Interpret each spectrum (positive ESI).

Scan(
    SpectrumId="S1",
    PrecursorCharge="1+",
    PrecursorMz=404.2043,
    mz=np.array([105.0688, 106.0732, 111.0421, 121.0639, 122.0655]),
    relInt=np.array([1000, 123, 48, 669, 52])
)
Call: C22H30NO6+; most likely C22H26O6 as [M+NH4]+. No structure assigned. tR 5.6 min. CE 30.
Peaks: 121.0639: C8H9O+; 105.0688: C8H9+
Chance of each structure for C22H26O6 [M+NH4]+: 0.47 Cc1ccc(C2OC3COC(c4ccc(C)cc4)OC3C(C(O)CO)O2)cc1; 0.09 Cc1ccc(C2OCC(C(O)C(O)C3COC(c4ccc(C)cc4)O3)O2)cc1; 0.04 Cc1ccccc1C1OC2COC(c3ccccc3C)OC2C(C(O)CO)O1; 0.03 Cc1ccc(C2OCC(C3OC(c4ccc(C)cc4)OC3C(O)CO)O2)cc1; 0.37 something else

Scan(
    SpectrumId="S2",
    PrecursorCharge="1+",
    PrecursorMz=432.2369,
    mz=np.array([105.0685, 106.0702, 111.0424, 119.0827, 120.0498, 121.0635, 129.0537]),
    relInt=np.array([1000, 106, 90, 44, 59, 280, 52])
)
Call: C24H34NO6+; most likely C24H30O6 as [M+NH4]+. No structure assigned. tR 5.6 min. CE 32.
Peaks: 129.0537: C6H9O3+; 121.0635: C8H9O+; 111.0424: C6H7O2+; 105.0685: C8H9+

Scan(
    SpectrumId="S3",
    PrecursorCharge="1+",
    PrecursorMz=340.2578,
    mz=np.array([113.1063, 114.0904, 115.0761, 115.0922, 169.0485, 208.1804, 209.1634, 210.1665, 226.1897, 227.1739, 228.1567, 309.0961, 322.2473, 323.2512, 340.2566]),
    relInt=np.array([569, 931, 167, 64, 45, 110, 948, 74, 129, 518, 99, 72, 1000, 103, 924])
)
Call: C18H34N3O3+; most likely C18H33N3O3 as [M+H]+. No structure assigned. Likely class: Lactams. tR 5.6 min. CE 25.
Peaks: 340.2566: C18H34N3O3+ precursor; 322.2473: C18H32N3O2+ (loss of H2O); 228.1567: C12H22NO3+; 227.1739: C12H23N2O2+; 226.1897: C12H24N3O+; 209.1634: C12H21N2O+; 114.0904: C6H12NO+; 113.1063: C6H13N2+
Chance of each structure for C18H33N3O3 [M+H]+: 0.56 O=C1CCCCCNC(=O)CCCCCNC(=O)CCCCCN1; 0.44 something else

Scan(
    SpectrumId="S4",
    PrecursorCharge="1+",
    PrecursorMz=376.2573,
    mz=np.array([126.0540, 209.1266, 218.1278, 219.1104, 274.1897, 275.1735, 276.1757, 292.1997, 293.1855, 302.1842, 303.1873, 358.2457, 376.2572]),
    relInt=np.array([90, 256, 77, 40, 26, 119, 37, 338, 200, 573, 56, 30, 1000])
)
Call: The ion is C21H34N3O3+. Likely class: Benzene and substituted derivatives. tR 5.7 min. CE 28.
Peaks: 376.2572: C21H34N3O3+ precursor; 358.2457: C21H32N3O2+ (loss of H2O); 302.1842: C17H24N3O2+ (loss of C4H10O); 293.1855: C16H25N2O3+ (loss of C5H9N); 292.1997: C16H26N3O2+ (loss of C5H8O); 275.1735: C16H23N2O2+; 274.1897: C16H24N3O+; 219.1104: C12H15N2O2+; 218.1278: C12H16N3O+; 209.1266: C11H17N2O2+; 126.0540: C6H8NO2+

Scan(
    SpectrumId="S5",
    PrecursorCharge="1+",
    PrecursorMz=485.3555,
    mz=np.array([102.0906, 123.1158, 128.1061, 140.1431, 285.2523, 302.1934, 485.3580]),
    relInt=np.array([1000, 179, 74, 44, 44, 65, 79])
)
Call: C26H49N2O6+; most likely C26H48N2O6 as [M+H]+. No structure assigned. tR 5.7 min. CE 36.
Peaks: 485.3580: C26H49N2O6+ precursor; 302.1934: C15H28NO5+; 285.2523: C16H33N2O2+; 140.1431: C9H18N+; 128.1061: C7H14NO+; 123.1158: C9H15+; 102.0906: C5H12NO+
Chance of each structure for C26H48N2O6 [M+H]+: 0.58 CC1(C)CC(OC(=O)CCC(=O)OC2CC(C)(C)N(CCO)C(C)(C)C2)CC(C)(C)N1CCO; 0.04 CCON1C(C)(C)CC(OC(=O)CCC(=O)OC2CC(C)(C)N(OCC)C(C)(C)C2)CC1(C)C; 0.38 something else

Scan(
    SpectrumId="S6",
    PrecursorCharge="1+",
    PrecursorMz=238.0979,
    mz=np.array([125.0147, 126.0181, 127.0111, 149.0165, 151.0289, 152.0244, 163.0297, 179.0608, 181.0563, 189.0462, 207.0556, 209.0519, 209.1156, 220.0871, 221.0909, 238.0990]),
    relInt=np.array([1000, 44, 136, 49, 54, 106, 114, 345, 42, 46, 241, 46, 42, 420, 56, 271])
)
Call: Best structure, with high confidence: Ketamine, CNC1(c2ccccc2Cl)CCCCC1=O (C13H16ClNO, [M+H]+). Likely class: Benzene and substituted derivatives. tR 5.8 min. CE 17.
Peaks: 238.0990: C13H17ClNO+ precursor; 220.0871: C13H15ClN+ (loss of H2O); 207.0556: C12H12ClO+ (loss of CH5N); 189.0462: C12H10Cl+ (loss of CH7NO); 179.0608: C11H12Cl+ (loss of C2H5NO); 163.0297: C10H8Cl+ (loss of C3H9NO); 152.0244: C8H7ClN+ (loss of C5H10O); 151.0289: C9H8Cl+ (loss of C4H9NO); 125.0147: C7H6Cl+ chlorobenzyl
Chance of each structure for C13H16ClNO [M+H]+: 0.93 Ketamine, CNC1(c2ccccc2Cl)CCCCC1=O; 0.07 something else

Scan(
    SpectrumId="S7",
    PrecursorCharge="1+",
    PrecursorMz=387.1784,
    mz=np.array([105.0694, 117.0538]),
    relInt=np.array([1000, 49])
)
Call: C22H27O6+; most likely C22H26O6 as [M+H]+. No structure assigned. tR 5.8 min. CE 29.
Peaks: 117.0538: C5H9O3+; 105.0694: C8H9+
Chance of each structure for C22H26O6 [M+H]+: 0.51 Cc1ccc(C2OC3COC(c4ccc(C)cc4)OC3C(C(O)CO)O2)cc1; 0.05 Cc1ccc(C2OCC(C3OC(c4ccc(C)cc4)OC3C(O)CO)O2)cc1; 0.04 Cc1ccc(C2OCC(C(O)C(O)C3COC(c4ccc(C)cc4)O3)O2)cc1; 0.40 something else

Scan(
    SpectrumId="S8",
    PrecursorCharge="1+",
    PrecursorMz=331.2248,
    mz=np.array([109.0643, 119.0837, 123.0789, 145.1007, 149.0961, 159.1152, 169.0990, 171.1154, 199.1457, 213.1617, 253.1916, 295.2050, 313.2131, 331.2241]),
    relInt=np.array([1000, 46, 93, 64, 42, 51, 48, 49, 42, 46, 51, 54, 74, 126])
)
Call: The ion is C21H31O3+. Likely class: Steroids and steroid derivatives. tR 6.0 min. CE 24.
Peaks: 331.2241: C21H31O3+ precursor; 313.2131: C21H29O2+ (loss of H2O); 295.2050: C21H27O+ (loss of 2 H2O); 213.1617: C16H21+; 199.1457: C15H19+; 171.1154: C13H15+; 159.1152: C12H15+; 145.1007: C11H13+; 123.0789: C8H11O+; 119.0837: C9H11+; 109.0643: C7H9O+

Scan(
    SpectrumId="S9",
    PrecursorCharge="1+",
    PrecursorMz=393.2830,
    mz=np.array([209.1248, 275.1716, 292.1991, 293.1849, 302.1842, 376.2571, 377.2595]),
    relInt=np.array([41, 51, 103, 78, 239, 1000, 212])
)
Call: C21H37N4O3+; most likely C21H33N3O3 as [M+NH4]+. No structure assigned. Likely class: Benzene and substituted derivatives. tR 6.0 min. CE 29.
Peaks: 376.2571: C21H34N3O3+ (loss of NH3); 302.1842: C19H26O3+•; 293.1849: C16H25N2O3+; 292.1991: C16H26N3O2+
Chance of each structure for C21H33N3O3 [M+NH4]+: 0.55 CC(C)(C)C(=O)Nc1cc(NC(=O)C(C)(C)C)cc(NC(=O)C(C)(C)C)c1; 0.05 N-[3,5-bis(2-methylbutanoylamino)phenyl]-2-methylbutanamide, CCC(C)C(=O)Nc1cc(NC(=O)C(C)CC)cc(NC(=O)C(C)CC)c1; 0.40 something else

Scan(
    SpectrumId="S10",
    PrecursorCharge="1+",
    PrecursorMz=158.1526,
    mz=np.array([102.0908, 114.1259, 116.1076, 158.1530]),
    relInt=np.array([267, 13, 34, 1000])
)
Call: C9H20NO+; most likely C9H19NO as [M+H]+. No structure assigned. tR 6.0 min. CE 10.
Peaks: 158.1530: C9H20NO+ precursor; 102.0908: C5H12NO+ (loss of C4H8)

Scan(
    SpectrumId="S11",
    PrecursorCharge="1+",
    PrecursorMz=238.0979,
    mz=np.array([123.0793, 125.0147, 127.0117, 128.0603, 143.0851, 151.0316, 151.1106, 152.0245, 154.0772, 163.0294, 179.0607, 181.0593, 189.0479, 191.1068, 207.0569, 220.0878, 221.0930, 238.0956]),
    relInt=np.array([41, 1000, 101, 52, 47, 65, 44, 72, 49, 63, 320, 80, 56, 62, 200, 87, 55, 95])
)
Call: The ion is C13H17ClNO+. Likely class: Benzene and substituted derivatives. tR 6.0 min. CE 17.
Peaks: 238.0956: C13H17ClNO+ precursor; 220.0878: C13H15ClN+ (loss of H2O); 207.0569: C12H12ClO+ (loss of CH5N); 179.0607: C11H12Cl+ (loss of C2H5NO); 163.0294: C10H8Cl+ (loss of C3H9NO); 152.0245: C8H7ClN+ (loss of C5H10O); 151.1106: C10H15O+ (loss of C3H2ClN); 143.0851: C11H11+ (loss of C2H6ClNO); 125.0147: C7H6Cl+; 123.0793: C8H11O+

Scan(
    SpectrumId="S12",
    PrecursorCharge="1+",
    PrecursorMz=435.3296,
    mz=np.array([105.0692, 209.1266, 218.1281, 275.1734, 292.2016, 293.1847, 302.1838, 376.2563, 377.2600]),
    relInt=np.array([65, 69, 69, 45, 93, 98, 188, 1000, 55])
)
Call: The ion is C24H43N4O3+. Another ion of the same compound would help confirm this. tR 6.0 min. CE 32.
Peaks: 376.2563: C21H34N3O3+ (loss of C3H9N); 293.1847: C16H25N2O3+; 275.1734: C16H23N2O2+; 218.1281: C12H16N3O+; 209.1266: C11H17N2O2+; 105.0692: C8H9+

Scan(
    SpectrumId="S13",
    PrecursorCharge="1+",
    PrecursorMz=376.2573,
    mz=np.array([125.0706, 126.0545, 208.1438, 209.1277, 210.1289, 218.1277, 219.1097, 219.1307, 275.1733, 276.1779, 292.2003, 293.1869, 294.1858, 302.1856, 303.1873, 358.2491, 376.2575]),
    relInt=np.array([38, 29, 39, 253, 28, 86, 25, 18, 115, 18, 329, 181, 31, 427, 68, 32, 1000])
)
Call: The ion is C21H34N3O3+. Likely class: Benzene and substituted derivatives. tR 6.1 min. CE 28.
Peaks: 376.2575: C21H34N3O3+ precursor; 292.2003: C16H26N3O2+ (loss of C5H8O); 275.1733: C16H23N2O2+; 218.1277: C12H16N3O+; 209.1277: C11H17N2O2+; 208.1438: C11H18N3O+; 126.0545: C6H8NO2+; 125.0706: C6H9N2O+

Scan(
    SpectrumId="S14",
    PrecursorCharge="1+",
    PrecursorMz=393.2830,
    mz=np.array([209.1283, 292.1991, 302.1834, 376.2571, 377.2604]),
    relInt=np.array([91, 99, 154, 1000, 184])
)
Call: C21H37N4O3+; most likely C21H33N3O3 as [M+NH4]+. No structure assigned. Likely class: Benzene and substituted derivatives. tR 6.1 min. CE 29.
Peaks: 376.2571: C21H34N3O3+ (loss of NH3); 292.1991: C16H26N3O2+
Chance of each structure for C21H33N3O3 [M+NH4]+: 0.55 CC(C)(C)C(=O)Nc1cc(NC(=O)C(C)(C)C)cc(NC(=O)C(C)(C)C)c1; 0.05 N-[3,5-bis(2-methylbutanoylamino)phenyl]-2-methylbutanamide, CCC(C)C(=O)Nc1cc(NC(=O)C(C)CC)cc(NC(=O)C(C)CC)c1; 0.40 something else

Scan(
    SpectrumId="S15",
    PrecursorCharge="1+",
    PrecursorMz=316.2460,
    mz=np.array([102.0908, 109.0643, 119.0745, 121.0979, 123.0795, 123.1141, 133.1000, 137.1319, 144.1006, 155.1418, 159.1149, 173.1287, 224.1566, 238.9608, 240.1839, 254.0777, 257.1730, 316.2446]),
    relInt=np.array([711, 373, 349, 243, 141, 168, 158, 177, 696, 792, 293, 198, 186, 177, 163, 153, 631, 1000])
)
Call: The ion is C17H34NO4+. Likely class: Fatty Acyls. tR 6.1 min. CE 23.
Peaks: 316.2446: C17H34NO4+ precursor; 257.1730: C14H25O4+ (loss of C3H9N); 159.1149: C12H15+; 155.1418: C10H19O+; 144.1006: C7H14NO2+; 137.1319: C10H17+; 133.1000: C10H13+; 123.0795: C8H11O+; 109.0643: C7H9O+; 102.0908: C5H12NO+

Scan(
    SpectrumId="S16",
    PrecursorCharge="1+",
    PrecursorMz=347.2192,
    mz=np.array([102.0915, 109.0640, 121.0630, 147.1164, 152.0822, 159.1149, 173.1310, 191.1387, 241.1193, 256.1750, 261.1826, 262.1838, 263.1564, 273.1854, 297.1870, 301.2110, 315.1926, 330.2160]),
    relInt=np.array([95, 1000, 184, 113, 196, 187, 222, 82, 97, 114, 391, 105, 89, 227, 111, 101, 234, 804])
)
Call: The ion is C21H31O4+. tR 6.1 min. CE 25.
Peaks: 330.2160: C21H30O3+•; 315.1926: C20H27O3+ (loss of CH4O); 261.1826: C17H25O2+ (loss of C4H6O2); 173.1310: C13H17+; 159.1149: C12H15+; 152.0822: C9H12O2+•; 147.1164: C11H15+; 121.0630: C8H9O+; 109.0640: C7H9O+
Chance of each structure for C21H30O4 [M+H]+: 0.05 COC(=O)C1(O)CCC2C3CCC4=CC(=O)CCC4(C)C3CCC21C; 0.05 Algestone, CC(=O)C1(O)C(O)CC2C3CCC4=CC(=O)CCC4(C)C3CCC21C; 0.05 18-Hydroxy-11-deoxycorticosterone, CC12CCC(=O)C=C1CCC1C2CCC2(CO)C(C(=O)CO)CCC12; 0.85 something else

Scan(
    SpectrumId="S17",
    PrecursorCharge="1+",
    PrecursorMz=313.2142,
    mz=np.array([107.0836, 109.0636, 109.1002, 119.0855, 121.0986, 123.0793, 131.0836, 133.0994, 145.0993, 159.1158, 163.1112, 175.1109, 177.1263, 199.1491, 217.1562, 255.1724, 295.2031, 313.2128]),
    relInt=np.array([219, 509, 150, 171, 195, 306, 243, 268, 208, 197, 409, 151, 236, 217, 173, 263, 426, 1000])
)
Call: The ion is C21H29O2+. Likely class: Steroids and steroid derivatives. tR 6.2 min. CE 23.
Peaks: 313.2128: C21H29O2+ precursor; 295.2031: C21H27O+ (loss of H2O); 255.1724: C18H23O+ (loss of C3H6O); 217.1562: C15H21O+ (loss of C6H8O); 177.1263: C12H17O+; 175.1109: C12H15O+; 163.1112: C11H15O+; 159.1158: C12H15+; 145.0993: C11H13+; 133.0994: C10H13+; 123.0793: C8H11O+; 119.0855: C9H11+; 109.1002: C8H13+; 109.0636: C7H9O+

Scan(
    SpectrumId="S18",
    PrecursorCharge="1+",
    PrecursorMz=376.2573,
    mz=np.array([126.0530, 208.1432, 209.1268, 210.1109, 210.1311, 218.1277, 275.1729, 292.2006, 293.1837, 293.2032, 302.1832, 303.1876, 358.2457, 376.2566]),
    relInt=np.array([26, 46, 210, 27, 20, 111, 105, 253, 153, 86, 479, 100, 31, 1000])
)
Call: The ion is C21H34N3O3+. Likely class: Benzene and substituted derivatives. tR 6.2 min. CE 28.
Peaks: 376.2566: C21H34N3O3+ precursor; 358.2457: C21H32N3O2+ (loss of H2O); 302.1832: C17H24N3O2+ (loss of C4H10O); 293.1837: C16H25N2O3+ (loss of C5H9N); 292.2006: C16H26N3O2+ (loss of C5H8O); 275.1729: C16H23N2O2+; 218.1277: C12H16N3O+; 210.1109: C11H16NO3+; 209.1268: C11H17N2O2+; 208.1432: C11H18N3O+

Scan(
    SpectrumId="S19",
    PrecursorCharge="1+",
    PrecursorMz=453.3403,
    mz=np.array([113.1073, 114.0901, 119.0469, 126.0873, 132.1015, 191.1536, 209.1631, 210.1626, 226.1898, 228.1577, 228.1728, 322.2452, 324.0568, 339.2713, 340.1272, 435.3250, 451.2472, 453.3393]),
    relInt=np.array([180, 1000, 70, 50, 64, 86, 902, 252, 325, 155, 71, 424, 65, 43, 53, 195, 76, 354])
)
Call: The ion is C24H45N4O4+. Likely class: Lactams. tR 6.3 min. CE 33.8.
Peaks: 453.3393: C24H45N4O4+ precursor; 339.2713: C18H35N4O2+; 322.2452: C18H32N3O2+; 228.1728: C16H22N+; 228.1577: C12H22NO3+; 226.1898: C12H24N3O+; 209.1631: C12H21N2O+; 191.1536: C12H19N2+; 132.1015: C6H14NO2+; 114.0901: C6H12NO+; 113.1073: C6H13N2+

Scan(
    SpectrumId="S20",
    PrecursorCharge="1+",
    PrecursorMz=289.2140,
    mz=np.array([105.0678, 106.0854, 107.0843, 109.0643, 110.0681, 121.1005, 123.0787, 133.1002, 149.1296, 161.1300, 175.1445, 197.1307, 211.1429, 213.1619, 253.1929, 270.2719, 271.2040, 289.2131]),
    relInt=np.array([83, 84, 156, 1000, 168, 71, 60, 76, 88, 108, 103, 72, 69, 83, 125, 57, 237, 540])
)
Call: The ion is C19H29O2+. Likely class: Steroids and steroid derivatives. tR 6.3 min. CE 21.
Peaks: 289.2131: C19H29O2+ precursor; 271.2040: C19H27O+ (loss of H2O); 253.1929: C19H25+ (loss of 2 H2O); 213.1619: C16H21+ (loss of C3H8O2); 133.1002: C10H13+; 123.0787: C8H11O+; 121.1005: C9H13+; 109.0643: C7H9O+; 107.0843: C8H11+
Chance of each structure for C19H28O2 [M+H]+: 0.10 18-Methyl-19-nortestosterone, CCC12CCC3C4CCC(=O)C=C4CCC3C1CCC2O; 0.07 CC12CCC3C4CCC(=O)C=C4CCC3C1CCCC2O; 0.07 CC12CCC3C4CCC(=O)C=C4CCC3C1CCC(O)C2; 0.76 something else

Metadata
Sample origin: Homo sapiens
MS platform: Agilent 6550 QTOF
Sample metadata: material: follicular fluid; method: RPLC positive mode; fertility status: Control; sample source: Follicular fluid
Data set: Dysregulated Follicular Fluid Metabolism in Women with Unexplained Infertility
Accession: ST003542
